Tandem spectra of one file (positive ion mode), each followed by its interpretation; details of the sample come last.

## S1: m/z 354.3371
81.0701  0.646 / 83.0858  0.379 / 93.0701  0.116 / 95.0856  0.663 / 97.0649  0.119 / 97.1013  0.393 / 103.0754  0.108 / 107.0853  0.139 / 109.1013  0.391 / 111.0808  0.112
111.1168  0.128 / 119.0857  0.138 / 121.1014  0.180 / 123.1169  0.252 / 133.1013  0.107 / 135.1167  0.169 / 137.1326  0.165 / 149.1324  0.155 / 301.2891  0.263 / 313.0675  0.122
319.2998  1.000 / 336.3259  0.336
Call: Likely formula C22H43NO2 ([M+H]+, ion C22H44NO2+). It comes off at 358 s.
Annotated peaks: m/z 336.3259 C22H42NO+ loss of H2O; m/z 319.2998 C22H39O+ loss of H2O + NH3; m/z 301.2891 C22H37+ loss of 2 H2O + NH3; m/z 149.1324 C11H17+; m/z 137.1326 C10H17+; m/z 135.1167 C10H15+; m/z 133.1013 C10H13+; m/z 123.1169 C9H15+; m/z 121.1014 C9H13+; m/z 119.0857 C9H11+; m/z 111.1168 C8H15+; m/z 111.0808 C7H11O+; m/z 109.1013 C8H13+; m/z 107.0853 C8H11+; m/z 103.0754 C5H11O2+; m/z 97.1013 C7H13+; m/z 97.0649 C6H9O+; m/z 95.0856 C7H11+; m/z 93.0701 C7H9+; m/z 83.0858 C6H11+; m/z 81.0701 C6H9+

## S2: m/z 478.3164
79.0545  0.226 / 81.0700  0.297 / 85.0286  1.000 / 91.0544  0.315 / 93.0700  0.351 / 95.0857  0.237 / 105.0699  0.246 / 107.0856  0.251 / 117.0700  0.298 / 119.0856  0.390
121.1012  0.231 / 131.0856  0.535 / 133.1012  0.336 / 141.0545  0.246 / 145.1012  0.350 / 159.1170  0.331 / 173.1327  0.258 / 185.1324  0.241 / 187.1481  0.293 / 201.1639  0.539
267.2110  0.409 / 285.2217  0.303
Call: Likely formula C27H40O6 ([M+NH4]+, ion C27H44NO6+). Likely class: Glycerolipids. It comes off at 362 s.
Annotated peaks: m/z 285.2217 C20H29O+; m/z 267.2110 C20H27+; m/z 201.1639 C15H21+; m/z 187.1481 C14H19+; m/z 185.1324 C14H17+; m/z 173.1327 C13H17+; m/z 159.1170 C12H15+; m/z 145.1012 C11H13+; m/z 141.0545 C7H9O3+; m/z 133.1012 C10H13+; m/z 131.0856 C10H11+; m/z 121.1012 C9H13+; m/z 119.0856 C9H11+; m/z 117.0700 C9H9+; m/z 107.0856 C8H11+; m/z 105.0699 C8H9+; m/z 95.0857 C7H11+; m/z 93.0700 C7H9+; m/z 91.0544 C7H7+; m/z 85.0286 C4H5O2+; m/z 81.0700 C6H9+; m/z 79.0545 C6H7+

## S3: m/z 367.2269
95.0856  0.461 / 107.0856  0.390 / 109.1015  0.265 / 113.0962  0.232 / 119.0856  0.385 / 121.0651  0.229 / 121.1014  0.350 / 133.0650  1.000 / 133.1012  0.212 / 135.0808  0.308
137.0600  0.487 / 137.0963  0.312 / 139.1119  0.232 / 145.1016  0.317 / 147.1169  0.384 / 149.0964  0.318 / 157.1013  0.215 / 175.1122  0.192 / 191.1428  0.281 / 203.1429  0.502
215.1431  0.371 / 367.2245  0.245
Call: Ion formula C24H31O3+; adduct and structure open. It comes off at 365 s.
Annotated peaks: m/z 367.2245 C24H31O3+ precursor; m/z 215.1431 C15H19O+; m/z 203.1429 C14H19O+; m/z 191.1428 C13H19O+; m/z 175.1122 C12H15O+; m/z 157.1013 C12H13+; m/z 149.0964 C10H13O+; m/z 147.1169 C11H15+; m/z 145.1016 C11H13+; m/z 139.1119 C9H15O+; m/z 137.0963 C9H13O+; m/z 137.0600 C8H9O2+; m/z 135.0808 C9H11O+; m/z 133.1012 C10H13+; m/z 133.0650 C9H9O+; m/z 121.1014 C9H13+; m/z 121.0651 C8H9O+; m/z 119.0856 C9H11+; m/z 113.0962 C7H13O+; m/z 109.1015 C8H13+; m/z 107.0856 C8H11+; m/z 95.0856 C7H11+

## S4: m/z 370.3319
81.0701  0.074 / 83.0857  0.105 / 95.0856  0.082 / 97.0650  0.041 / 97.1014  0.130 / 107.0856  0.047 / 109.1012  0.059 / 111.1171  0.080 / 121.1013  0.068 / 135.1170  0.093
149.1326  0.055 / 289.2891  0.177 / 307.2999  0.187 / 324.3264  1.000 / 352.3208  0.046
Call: Likely formula C22H43NO3 ([M+H]+, ion C22H44NO3+). It comes off at 368 s.
Ranked candidates for C22H43NO3 [M+H]+: 22-amino-22-oxodocosanoic acid, NC(=O)CCCCCCCCCCCCCCCCCCCCC(=O)O (0.23); something else (0.77)
Annotated peaks: m/z 352.3208 C22H42NO2+ loss of H2O; m/z 324.3264 C21H42NO+ loss of CH2O2; m/z 307.2999 C21H39O+ loss of CH5NO2; m/z 289.2891 C21H37+ loss of CH7NO3; m/z 149.1326 C11H17+; m/z 135.1170 C10H15+; m/z 121.1013 C9H13+; m/z 111.1171 C8H15+; m/z 109.1012 C8H13+; m/z 107.0856 C8H11+; m/z 97.1014 C7H13+; m/z 97.0650 C6H9O+; m/z 95.0856 C7H11+; m/z 83.0857 C6H11+; m/z 81.0701 C6H9+

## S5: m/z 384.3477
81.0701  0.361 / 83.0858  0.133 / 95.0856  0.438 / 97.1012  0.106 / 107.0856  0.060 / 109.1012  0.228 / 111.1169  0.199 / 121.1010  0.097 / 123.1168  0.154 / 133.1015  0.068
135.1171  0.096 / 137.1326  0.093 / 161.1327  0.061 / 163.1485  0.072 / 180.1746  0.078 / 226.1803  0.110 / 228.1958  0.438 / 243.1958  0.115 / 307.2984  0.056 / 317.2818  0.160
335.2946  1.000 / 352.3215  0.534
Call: Likely formula C23H45NO3 ([M+H]+, ion C23H46NO3+). It comes off at 373 s.
Annotated peaks: m/z 352.3215 C22H42NO2+ loss of CH4O; m/z 335.2946 C22H39O2+ loss of CH7NO; m/z 243.1958 C14H27O3+; m/z 228.1958 C13H26NO2+; m/z 226.1803 C13H24NO2+; m/z 180.1746 C12H22N+; m/z 163.1485 C12H19+; m/z 161.1327 C12H17+; m/z 137.1326 C10H17+; m/z 135.1171 C10H15+; m/z 133.1015 C10H13+; m/z 123.1168 C9H15+; m/z 121.1010 C9H13+; m/z 111.1169 C8H15+; m/z 109.1012 C8H13+; m/z 107.0856 C8H11+; m/z 97.1012 C7H13+; m/z 95.0856 C7H11+; m/z 83.0858 C6H11+; m/z 81.0701 C6H9+

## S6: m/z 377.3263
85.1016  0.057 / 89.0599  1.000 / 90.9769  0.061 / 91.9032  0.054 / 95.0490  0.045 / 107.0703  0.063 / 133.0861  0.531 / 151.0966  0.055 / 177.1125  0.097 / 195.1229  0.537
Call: Ion formula C21H45O5+; adduct and structure open. Likely class: Organooxygen compounds. It comes off at 373 s.
Annotated peaks: m/z 195.1229 C8H19O5+; m/z 151.0966 C6H15O4+; m/z 107.0703 C4H11O3+; m/z 95.0490 C6H7O+; m/z 85.1016 C6H13+

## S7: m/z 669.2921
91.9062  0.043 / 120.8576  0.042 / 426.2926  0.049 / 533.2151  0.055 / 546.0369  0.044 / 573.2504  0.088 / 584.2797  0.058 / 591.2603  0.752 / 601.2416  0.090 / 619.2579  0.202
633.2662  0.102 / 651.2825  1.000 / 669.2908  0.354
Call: Likely formula C37H40N4O8 ([M+H]+, ion C37H41N4O8+). Likely class: Tetrapyrroles and derivatives. It comes off at 376 s.
Ranked candidates for C37H40N4O8 [M+H]+: C=Cc1c(C)c2cc3nc(c4c5nc(cc6[nH]c(cc1[nH]2)c(C)c6CC)C(C)=C5C(=O)OC4(O)C(=O)OC)C(CCC(=O)OCCO)C3C (0.35); something else (0.65)
Annotated peaks: m/z 669.2908 C37H41N4O8+ precursor; m/z 651.2825 C37H39N4O7+ loss of H2O; m/z 619.2579 C36H35N4O6+ loss of CH6O2; m/z 591.2603 C35H35N4O5+ loss of C2H6O3

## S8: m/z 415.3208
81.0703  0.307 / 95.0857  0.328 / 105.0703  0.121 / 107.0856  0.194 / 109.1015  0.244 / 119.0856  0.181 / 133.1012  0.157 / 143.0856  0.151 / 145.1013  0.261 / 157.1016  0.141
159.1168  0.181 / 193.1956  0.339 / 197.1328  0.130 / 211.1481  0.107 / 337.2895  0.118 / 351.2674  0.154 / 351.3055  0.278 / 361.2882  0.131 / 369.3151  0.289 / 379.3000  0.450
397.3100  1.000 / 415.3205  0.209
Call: Ion formula C27H43O3+; adduct and structure open. It comes off at 379 s.
Annotated peaks: m/z 415.3205 C27H43O3+ precursor; m/z 397.3100 C27H41O2+ loss of H2O; m/z 379.3000 C27H39O+ loss of 2 H2O; m/z 369.3151 C26H41O+ loss of CH2O2; m/z 361.2882 C27H37+ loss of 3 H2O; m/z 351.3055 C26H39+ loss of CH2O2 + H2O; m/z 351.2674 C25H35O+ loss of C2H8O2; m/z 337.2895 C25H37+ loss of C2H6O3; m/z 211.1481 C16H19+; m/z 197.1328 C15H17+; m/z 193.1956 C14H25+; m/z 159.1168 C12H15+; m/z 157.1016 C12H13+; m/z 145.1013 C11H13+; m/z 143.0856 C11H11+; m/z 133.1012 C10H13+; m/z 119.0856 C9H11+; m/z 109.1015 C8H13+; m/z 107.0856 C8H11+; m/z 105.0703 C8H9+; m/z 95.0857 C7H11+; m/z 81.0703 C6H9+

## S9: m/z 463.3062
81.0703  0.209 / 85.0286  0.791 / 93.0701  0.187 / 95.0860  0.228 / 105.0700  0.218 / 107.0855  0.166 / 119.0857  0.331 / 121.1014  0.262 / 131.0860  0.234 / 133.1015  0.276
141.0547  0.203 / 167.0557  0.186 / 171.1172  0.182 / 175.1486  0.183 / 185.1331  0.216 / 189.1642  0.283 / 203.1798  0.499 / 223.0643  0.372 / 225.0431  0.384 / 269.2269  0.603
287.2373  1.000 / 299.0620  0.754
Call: Likely formula C27H42O6 ([M+H]+, ion C27H43O6+). Likely class: Glycerolipids. It comes off at 386 s.
Ranked candidates for C27H42O6 [M+H]+: C=C(COCC(O)COC(=O)CCCC=CCC=CCC=CCC=CCCCCC)C(=O)O (0.31); something else (0.69)
Annotated peaks: m/z 287.2373 C20H31O+; m/z 269.2269 C20H29+; m/z 203.1798 C15H23+; m/z 189.1642 C14H21+; m/z 185.1331 C14H17+; m/z 175.1486 C13H19+; m/z 171.1172 C13H15+; m/z 167.0557 C5H11O6+; m/z 141.0547 C7H9O3+; m/z 133.1015 C10H13+; m/z 131.0860 C10H11+; m/z 121.1014 C9H13+; m/z 119.0857 C9H11+; m/z 107.0855 C8H11+; m/z 105.0700 C8H9+; m/z 95.0860 C7H11+; m/z 93.0701 C7H9+; m/z 85.0286 C4H5O2+; m/z 81.0703 C6H9+

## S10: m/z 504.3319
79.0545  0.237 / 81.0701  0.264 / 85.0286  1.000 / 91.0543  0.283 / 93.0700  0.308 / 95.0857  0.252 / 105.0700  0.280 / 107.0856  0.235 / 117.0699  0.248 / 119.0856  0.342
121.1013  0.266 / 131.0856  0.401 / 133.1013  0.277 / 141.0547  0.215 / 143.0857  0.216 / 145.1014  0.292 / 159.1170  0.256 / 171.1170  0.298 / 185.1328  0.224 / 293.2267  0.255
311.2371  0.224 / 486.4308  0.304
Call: Ion formula C29H46NO6+; adduct and structure open. It comes off at 387 s.
Annotated peaks: m/z 311.2371 C22H31O+; m/z 293.2267 C22H29+; m/z 185.1328 C14H17+; m/z 171.1170 C13H15+; m/z 159.1170 C12H15+; m/z 145.1014 C11H13+; m/z 143.0857 C11H11+; m/z 141.0547 C7H9O3+; m/z 133.1013 C10H13+; m/z 131.0856 C10H11+; m/z 121.1013 C9H13+; m/z 119.0856 C9H11+; m/z 117.0699 C9H9+; m/z 107.0856 C8H11+; m/z 105.0700 C8H9+; m/z 95.0857 C7H11+; m/z 93.0700 C7H9+; m/z 91.0543 C7H7+; m/z 85.0286 C4H5O2+; m/z 81.0701 C6H9+; m/z 79.0545 C6H7+

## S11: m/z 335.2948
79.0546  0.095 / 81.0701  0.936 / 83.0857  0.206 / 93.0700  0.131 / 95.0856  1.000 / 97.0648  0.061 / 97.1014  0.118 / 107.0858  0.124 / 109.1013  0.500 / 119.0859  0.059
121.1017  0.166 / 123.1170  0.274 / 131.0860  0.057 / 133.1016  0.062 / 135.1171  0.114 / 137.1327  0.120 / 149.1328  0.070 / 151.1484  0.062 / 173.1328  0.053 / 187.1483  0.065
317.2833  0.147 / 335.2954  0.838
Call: Ion formula C22H39O2+; adduct and structure open. It comes off at 387 s.
Annotated peaks: m/z 335.2954 C22H39O2+ precursor; m/z 317.2833 C22H37O+ loss of H2O; m/z 173.1328 C13H17+; m/z 151.1484 C11H19+; m/z 149.1328 C11H17+; m/z 137.1327 C10H17+; m/z 135.1171 C10H15+; m/z 133.1016 C10H13+; m/z 131.0860 C10H11+; m/z 123.1170 C9H15+; m/z 121.1017 C9H13+; m/z 119.0859 C9H11+; m/z 109.1013 C8H13+; m/z 107.0858 C8H11+; m/z 97.1014 C7H13+; m/z 97.0648 C6H9O+; m/z 95.0856 C7H11+; m/z 93.0700 C7H9+; m/z 83.0857 C6H11+; m/z 81.0701 C6H9+; m/z 79.0546 C6H7+

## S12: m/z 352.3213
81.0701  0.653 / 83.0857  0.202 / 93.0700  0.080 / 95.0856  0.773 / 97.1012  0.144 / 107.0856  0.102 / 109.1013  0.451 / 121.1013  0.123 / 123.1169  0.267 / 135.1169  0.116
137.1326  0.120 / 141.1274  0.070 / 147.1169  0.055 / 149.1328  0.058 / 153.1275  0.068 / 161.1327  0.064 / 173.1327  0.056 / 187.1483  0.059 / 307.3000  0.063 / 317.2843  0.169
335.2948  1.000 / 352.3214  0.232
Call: Ion formula C22H42NO2+; adduct and structure open. It comes off at 387 s.
Annotated peaks: m/z 352.3214 C22H42NO2+ precursor; m/z 335.2948 C22H39O2+ loss of NH3; m/z 317.2843 C22H37O+ loss of H2O + NH3; m/z 307.3000 C21H39O+ loss of CH3NO; m/z 187.1483 C14H19+; m/z 173.1327 C13H17+; m/z 161.1327 C12H17+; m/z 153.1275 C10H17O+; m/z 149.1328 C11H17+; m/z 147.1169 C11H15+; m/z 141.1274 C9H17O+; m/z 137.1326 C10H17+; m/z 135.1169 C10H15+; m/z 123.1169 C9H15+; m/z 121.1013 C9H13+; m/z 109.1013 C8H13+; m/z 107.0856 C8H11+; m/z 97.1012 C7H13+; m/z 95.0856 C7H11+; m/z 93.0700 C7H9+; m/z 83.0857 C6H11+; m/z 81.0701 C6H9+

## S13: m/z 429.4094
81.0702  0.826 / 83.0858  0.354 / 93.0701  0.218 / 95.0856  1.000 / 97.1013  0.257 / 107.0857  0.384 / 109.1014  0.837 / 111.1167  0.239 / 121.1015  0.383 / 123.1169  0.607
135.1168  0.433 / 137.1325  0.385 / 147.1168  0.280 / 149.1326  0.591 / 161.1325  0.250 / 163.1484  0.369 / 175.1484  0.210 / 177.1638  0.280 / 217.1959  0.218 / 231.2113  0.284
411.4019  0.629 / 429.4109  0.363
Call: Likely formula C30H52O ([M+H]+, ion C30H53O+). It comes off at 387 s.
Ranked candidates for C30H52O [M+H]+: Diplopterol, CC(C)(O)C1CCC2(C)C1CCC1(C)C2CCC2C3(C)CCCC(C)(C)C3CCC21C (0.11); Ambrein, C=C1CCCC(C)(C)C1CCC(C)=CCCC1C(C)(O)CCC2C(C)(C)CCCC21C (0.05); moretan-29-ol, CC(CO)C1CCC2(C)C1CCC1(C)C2CCC2C3(C)CCCC(C)(C)C3CCC21C (0.05); something else (0.79)
Annotated peaks: m/z 429.4109 C30H53O+ precursor; m/z 231.2113 C17H27+; m/z 217.1959 C16H25+; m/z 177.1638 C13H21+; m/z 175.1484 C13H19+; m/z 163.1484 C12H19+; m/z 161.1325 C12H17+; m/z 149.1326 C11H17+; m/z 147.1168 C11H15+; m/z 137.1325 C10H17+; m/z 135.1168 C10H15+; m/z 123.1169 C9H15+; m/z 121.1015 C9H13+; m/z 111.1167 C8H15+; m/z 109.1014 C8H13+; m/z 107.0857 C8H11+; m/z 97.1013 C7H13+; m/z 95.0856 C7H11+; m/z 93.0701 C7H9+; m/z 83.0858 C6H11+; m/z 81.0702 C6H9+

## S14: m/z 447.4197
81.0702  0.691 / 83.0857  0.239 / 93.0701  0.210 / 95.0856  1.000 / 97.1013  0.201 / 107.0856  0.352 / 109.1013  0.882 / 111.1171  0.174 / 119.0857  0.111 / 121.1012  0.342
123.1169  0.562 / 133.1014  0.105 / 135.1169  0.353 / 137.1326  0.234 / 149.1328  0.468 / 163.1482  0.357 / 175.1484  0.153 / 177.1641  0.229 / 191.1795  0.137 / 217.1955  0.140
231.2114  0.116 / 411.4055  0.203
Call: Likely formula C30H54O2 ([M+H]+, ion C30H55O2+). Likely class: Prenol lipids. It comes off at 388 s.
Ranked candidates for C30H54O2 [M+H]+: CC(=CCCC1C(C)(O)CCC2C(C)(C)CCCC21C)CCC1C(C)(C)CCCC1(C)O (0.11); CC1(C)CCCC2(C)C1CCC(C)(O)C2CCC1C(C)(O)CCC2C(C)(C)CCCC21C (0.05); something else (0.84)
Annotated peaks: m/z 231.2114 C17H27+; m/z 217.1955 C16H25+; m/z 191.1795 C14H23+; m/z 177.1641 C13H21+; m/z 175.1484 C13H19+; m/z 163.1482 C12H19+; m/z 149.1328 C11H17+; m/z 137.1326 C10H17+; m/z 135.1169 C10H15+; m/z 133.1014 C10H13+; m/z 123.1169 C9H15+; m/z 121.1012 C9H13+; m/z 119.0857 C9H11+; m/z 111.1171 C8H15+; m/z 109.1013 C8H13+; m/z 107.0856 C8H11+; m/z 97.1013 C7H13+; m/z 95.0856 C7H11+; m/z 93.0701 C7H9+; m/z 83.0857 C6H11+; m/z 81.0702 C6H9+

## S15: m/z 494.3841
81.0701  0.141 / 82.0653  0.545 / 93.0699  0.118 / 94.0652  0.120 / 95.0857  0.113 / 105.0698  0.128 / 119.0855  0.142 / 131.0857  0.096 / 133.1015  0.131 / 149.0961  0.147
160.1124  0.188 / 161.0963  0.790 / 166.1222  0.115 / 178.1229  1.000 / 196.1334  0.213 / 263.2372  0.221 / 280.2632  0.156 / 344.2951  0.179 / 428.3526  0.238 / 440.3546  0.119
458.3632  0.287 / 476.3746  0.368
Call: Likely formula C29H51NO5 ([M+H]+, ion C29H52NO5+). It comes off at 391 s.
Annotated peaks: m/z 476.3746 C29H50NO4+ loss of H2O; m/z 458.3632 C29H48NO3+ loss of 2 H2O; m/z 440.3546 C29H46NO2+ loss of 3 H2O; m/z 428.3526 C28H46NO2+ loss of CH6O3; m/z 344.2951 C23H38NO+; m/z 280.2632 C18H34NO+; m/z 263.2372 C18H31O+; m/z 196.1334 C11H18NO2+; m/z 178.1229 C11H16NO+; m/z 166.1222 C10H16NO+; m/z 161.0963 C11H13O+; m/z 160.1124 C11H14N+; m/z 149.0961 C10H13O+; m/z 133.1015 C10H13+; m/z 131.0857 C10H11+; m/z 119.0855 C9H11+; m/z 105.0698 C8H9+; m/z 95.0857 C7H11+; m/z 94.0652 C6H8N+; m/z 93.0699 C7H9+; m/z 82.0653 C5H8N+; m/z 81.0701 C6H9+

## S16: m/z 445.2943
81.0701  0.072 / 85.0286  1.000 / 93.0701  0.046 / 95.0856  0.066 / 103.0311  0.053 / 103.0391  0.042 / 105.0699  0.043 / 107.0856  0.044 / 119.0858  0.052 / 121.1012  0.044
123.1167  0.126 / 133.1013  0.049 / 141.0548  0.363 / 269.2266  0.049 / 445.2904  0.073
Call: Ion formula C27H41O5+; adduct and structure open. It comes off at 394 s.
Annotated peaks: m/z 445.2904 C27H41O5+ precursor; m/z 269.2266 C20H29+; m/z 141.0548 C7H9O3+; m/z 133.1013 C10H13+; m/z 123.1167 C9H15+; m/z 121.1012 C9H13+; m/z 119.0858 C9H11+; m/z 107.0856 C8H11+; m/z 105.0699 C8H9+; m/z 103.0391 C4H7O3+; m/z 95.0856 C7H11+; m/z 93.0701 C7H9+; m/z 85.0286 C4H5O2+; m/z 81.0701 C6H9+

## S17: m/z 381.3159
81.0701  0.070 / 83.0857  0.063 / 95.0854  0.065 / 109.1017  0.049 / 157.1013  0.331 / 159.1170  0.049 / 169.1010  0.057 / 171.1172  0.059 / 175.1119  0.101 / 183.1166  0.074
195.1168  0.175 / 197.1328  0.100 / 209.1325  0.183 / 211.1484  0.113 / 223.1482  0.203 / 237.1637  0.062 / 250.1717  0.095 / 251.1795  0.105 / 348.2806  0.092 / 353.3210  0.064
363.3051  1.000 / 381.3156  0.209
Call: Ion formula C27H41O+; adduct and structure open. It comes off at 402 s.
Annotated peaks: m/z 381.3156 C27H41O+ precursor; m/z 363.3051 C27H39+ loss of H2O; m/z 353.3210 C26H41+ loss of CO; m/z 251.1795 C19H23+; m/z 237.1637 C18H21+; m/z 223.1482 C17H19+; m/z 211.1484 C16H19+; m/z 209.1325 C16H17+; m/z 197.1328 C15H17+; m/z 195.1168 C15H15+; m/z 183.1166 C14H15+; m/z 175.1119 C12H15O+; m/z 171.1172 C13H15+; m/z 169.1010 C13H13+; m/z 159.1170 C12H15+; m/z 157.1013 C12H13+; m/z 109.1017 C8H13+; m/z 95.0854 C7H11+; m/z 83.0857 C6H11+; m/z 81.0701 C6H9+

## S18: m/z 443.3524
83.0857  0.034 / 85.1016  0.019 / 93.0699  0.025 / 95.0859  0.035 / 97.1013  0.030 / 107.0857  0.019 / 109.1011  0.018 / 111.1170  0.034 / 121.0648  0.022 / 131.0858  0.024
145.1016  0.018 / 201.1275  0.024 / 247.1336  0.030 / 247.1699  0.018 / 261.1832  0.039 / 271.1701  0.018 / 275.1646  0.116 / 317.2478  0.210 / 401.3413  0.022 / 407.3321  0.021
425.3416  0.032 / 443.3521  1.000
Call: Ion formula C29H47O3+; adduct and structure open. It comes off at 402 s.
Annotated peaks: m/z 443.3521 C29H47O3+ precursor; m/z 425.3416 C29H45O2+ loss of H2O; m/z 407.3321 C29H43O+ loss of 2 H2O; m/z 401.3413 C27H45O2+ loss of C2H2O; m/z 317.2478 C21H33O2+; m/z 275.1646 C17H23O3+; m/z 271.1701 C18H23O2+; m/z 247.1699 C16H23O2+; m/z 247.1336 C15H19O3+; m/z 201.1275 C14H17O+; m/z 145.1016 C11H13+; m/z 131.0858 C10H11+; m/z 121.0648 C8H9O+; m/z 111.1170 C8H15+; m/z 109.1011 C8H13+; m/z 107.0857 C8H11+; m/z 97.1013 C7H13+; m/z 95.0859 C7H11+; m/z 93.0699 C7H9+; m/z 85.1016 C6H13+; m/z 83.0857 C6H11+

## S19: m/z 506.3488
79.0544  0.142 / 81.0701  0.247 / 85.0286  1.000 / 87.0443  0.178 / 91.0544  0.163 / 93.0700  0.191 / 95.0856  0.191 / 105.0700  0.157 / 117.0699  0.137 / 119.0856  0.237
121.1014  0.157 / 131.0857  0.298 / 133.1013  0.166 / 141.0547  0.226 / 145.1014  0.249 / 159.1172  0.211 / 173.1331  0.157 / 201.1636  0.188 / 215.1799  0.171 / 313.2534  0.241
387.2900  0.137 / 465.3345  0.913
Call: Ion formula C29H48NO6+; adduct and structure open. It comes off at 404 s.
Annotated peaks: m/z 387.2900 C25H39O3+; m/z 313.2534 C22H33O+; m/z 215.1799 C16H23+; m/z 201.1636 C15H21+; m/z 173.1331 C13H17+; m/z 159.1172 C12H15+; m/z 145.1014 C11H13+; m/z 141.0547 C7H9O3+; m/z 133.1013 C10H13+; m/z 131.0857 C10H11+; m/z 121.1014 C9H13+; m/z 119.0856 C9H11+; m/z 117.0699 C9H9+; m/z 105.0700 C8H9+; m/z 95.0856 C7H11+; m/z 93.0700 C7H9+; m/z 91.0544 C7H7+; m/z 87.0443 C4H7O2+; m/z 85.0286 C4H5O2+; m/z 81.0701 C6H9+; m/z 79.0544 C6H7+

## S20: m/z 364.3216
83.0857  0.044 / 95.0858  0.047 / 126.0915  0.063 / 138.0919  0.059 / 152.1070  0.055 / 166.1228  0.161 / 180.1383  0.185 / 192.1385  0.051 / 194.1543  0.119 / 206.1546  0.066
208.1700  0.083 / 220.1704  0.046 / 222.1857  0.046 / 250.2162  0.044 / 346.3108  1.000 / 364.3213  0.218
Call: Ion formula C23H42NO2+; adduct and structure open. It comes off at 405 s.
Annotated peaks: m/z 364.3213 C23H42NO2+ precursor; m/z 346.3108 C23H40NO+ loss of H2O; m/z 250.2162 C16H28NO+; m/z 222.1857 C14H24NO+; m/z 220.1704 C14H22NO+; m/z 208.1700 C13H22NO+; m/z 206.1546 C13H20NO+; m/z 194.1543 C12H20NO+; m/z 192.1385 C12H18NO+; m/z 180.1383 C11H18NO+; m/z 166.1228 C10H16NO+; m/z 152.1070 C9H14NO+; m/z 138.0919 C8H12NO+; m/z 126.0915 C7H12NO+; m/z 95.0858 C7H11+; m/z 83.0857 C6H11+

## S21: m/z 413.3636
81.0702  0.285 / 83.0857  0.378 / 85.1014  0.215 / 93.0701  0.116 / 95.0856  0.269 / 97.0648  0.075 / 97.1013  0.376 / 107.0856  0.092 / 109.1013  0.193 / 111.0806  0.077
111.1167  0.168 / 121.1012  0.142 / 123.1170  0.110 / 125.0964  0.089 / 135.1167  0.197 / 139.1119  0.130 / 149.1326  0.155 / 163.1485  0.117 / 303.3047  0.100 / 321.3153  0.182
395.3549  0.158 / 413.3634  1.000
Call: Ion formula C25H49O4+; adduct and structure open. It comes off at 409 s.
Annotated peaks: m/z 413.3634 C25H49O4+ precursor; m/z 321.3153 C22H41O+ loss of C3H8O3; m/z 303.3047 C22H39+; m/z 163.1485 C12H19+; m/z 149.1326 C11H17+; m/z 139.1119 C9H15O+; m/z 135.1167 C10H15+; m/z 125.0964 C8H13O+; m/z 123.1170 C9H15+; m/z 121.1012 C9H13+; m/z 111.1167 C8H15+; m/z 111.0806 C7H11O+; m/z 109.1013 C8H13+; m/z 107.0856 C8H11+; m/z 97.1013 C7H13+; m/z 97.0648 C6H9O+; m/z 95.0856 C7H11+; m/z 93.0701 C7H9+; m/z 85.1014 C6H13+; m/z 83.0857 C6H11+; m/z 81.0702 C6H9+

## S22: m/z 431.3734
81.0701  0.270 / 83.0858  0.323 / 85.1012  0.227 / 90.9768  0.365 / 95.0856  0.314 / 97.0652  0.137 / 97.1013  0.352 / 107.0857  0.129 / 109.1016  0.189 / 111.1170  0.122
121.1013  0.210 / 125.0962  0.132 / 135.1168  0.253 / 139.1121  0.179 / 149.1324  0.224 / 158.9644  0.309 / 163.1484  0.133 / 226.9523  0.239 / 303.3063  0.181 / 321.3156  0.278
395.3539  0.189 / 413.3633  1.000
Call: Likely formula C25H50O5 ([M+H]+, ion C25H51O5+). Likely class: Fatty Acyls. It comes off at 409 s.
Annotated peaks: m/z 413.3633 C25H49O4+ loss of H2O; m/z 395.3539 C25H47O3+ loss of 2 H2O; m/z 321.3156 C22H41O+; m/z 163.1484 C12H19+; m/z 149.1324 C11H17+; m/z 139.1121 C9H15O+; m/z 135.1168 C10H15+; m/z 125.0962 C8H13O+; m/z 121.1013 C9H13+; m/z 111.1170 C8H15+; m/z 109.1016 C8H13+; m/z 107.0857 C8H11+; m/z 97.1013 C7H13+; m/z 97.0652 C6H9O+; m/z 95.0856 C7H11+; m/z 85.1012 C6H13+; m/z 83.0858 C6H11+; m/z 81.0701 C6H9+

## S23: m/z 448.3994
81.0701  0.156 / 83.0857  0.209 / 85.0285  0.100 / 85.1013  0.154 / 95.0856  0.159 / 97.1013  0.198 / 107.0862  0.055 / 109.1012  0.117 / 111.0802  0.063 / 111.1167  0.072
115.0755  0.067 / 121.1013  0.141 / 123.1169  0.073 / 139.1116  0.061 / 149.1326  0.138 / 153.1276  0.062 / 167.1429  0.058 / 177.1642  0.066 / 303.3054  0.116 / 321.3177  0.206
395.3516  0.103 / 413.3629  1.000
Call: Ion formula C25H54NO5+; adduct and structure open. It comes off at 410 s.
Annotated peaks: m/z 413.3629 C25H49O4+ loss of H2O + NH3; m/z 395.3516 C25H47O3+ loss of 2 H2O + NH3; m/z 303.3054 C22H39+; m/z 177.1642 C13H21+; m/z 167.1429 C11H19O+; m/z 153.1276 C10H17O+; m/z 149.1326 C11H17+; m/z 139.1116 C9H15O+; m/z 123.1169 C9H15+; m/z 121.1013 C9H13+; m/z 115.0755 C6H11O2+; m/z 111.1167 C8H15+; m/z 111.0802 C7H11O+; m/z 109.1012 C8H13+; m/z 107.0862 C8H11+; m/z 97.1013 C7H13+; m/z 95.0856 C7H11+; m/z 85.1013 C6H13+; m/z 85.0285 C4H5O2+; m/z 83.0857 C6H11+; m/z 81.0701 C6H9+

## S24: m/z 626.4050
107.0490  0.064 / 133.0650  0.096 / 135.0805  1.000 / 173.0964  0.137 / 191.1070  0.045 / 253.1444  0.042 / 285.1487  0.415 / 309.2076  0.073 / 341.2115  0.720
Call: Likely formula C37H52O7 ([M+NH4]+, ion C37H56NO7+). Likely class: Benzene and substituted derivatives. It comes off at 412 s.
Annotated peaks: m/z 341.2115 C22H29O3+; m/z 309.2076 C18H29O4+; m/z 285.1487 C18H21O3+; m/z 253.1444 C14H21O4+; m/z 191.1070 C12H15O2+; m/z 173.0964 C12H13O+; m/z 135.0805 C9H11O+; m/z 133.0650 C9H9O+; m/z 107.0490 C7H7O+

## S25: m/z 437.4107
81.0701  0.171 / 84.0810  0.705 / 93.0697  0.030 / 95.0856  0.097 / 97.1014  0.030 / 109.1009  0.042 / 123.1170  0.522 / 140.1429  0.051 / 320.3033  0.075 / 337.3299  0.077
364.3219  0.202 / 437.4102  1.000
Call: Likely formula C27H52N2O2 ([M+H]+, ion C27H53N2O2+). It comes off at 412 s.
Ranked candidates for C27H52N2O2 [M+H]+: CCCCCCCCCCCCCCCCC(=O)C(=O)NC1CC(C)(C)NC(C)(C)C1 (in silico) (0.13); CCCCCCC(O)CC=CCCCCCCCC(=O)NC1CC(C)(C)NC(C)(C)C1 (in silico) (0.07); something else (0.80)
Annotated peaks: m/z 437.4102 C27H53N2O2+ precursor; m/z 364.3219 C23H42NO2+ loss of C4H11N; m/z 140.1429 C9H18N+; m/z 123.1170 C9H15+; m/z 109.1009 C8H13+; m/z 97.1014 C7H13+; m/z 95.0856 C7H11+; m/z 93.0697 C7H9+; m/z 84.0810 C5H10N+; m/z 81.0701 C6H9+

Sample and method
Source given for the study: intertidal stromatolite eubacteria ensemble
Instrument: Q Exactive
Preparation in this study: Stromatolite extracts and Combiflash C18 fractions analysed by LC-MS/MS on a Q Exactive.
Run details: setting: intertidal pool
Data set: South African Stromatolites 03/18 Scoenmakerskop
